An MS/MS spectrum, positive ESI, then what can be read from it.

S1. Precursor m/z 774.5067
w up to 15%: 631.5637, 185.0769, 359.2682 [C20H40O3P+], 363.1444, 772.4865, 95.0859 [C7H11+], 270.1572, 338.2953, 633.5859, 277.1106, 341.3000, 486.3056, 770.5265, 203.0205
m 15 to 50%: 774.5067 [precursor], 295.1197, 334.1646 [C18H24NO5+]
s over 50%: 184.0729 [C5H15NO4P+]
Result: phosphatidylcholine; PC 36:8; C44H72NO8P; [M+H]+. Only the total of carbons and double bonds is known. Retention 10.2 min.

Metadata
Species named by the depositors: Homo sapiens
Acquired on: maXis
Preparation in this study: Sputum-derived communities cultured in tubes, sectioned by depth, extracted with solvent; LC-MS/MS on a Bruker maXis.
This injection: material: sputum culture section; treatment: untreated
Title: 3D WinCF Tubes
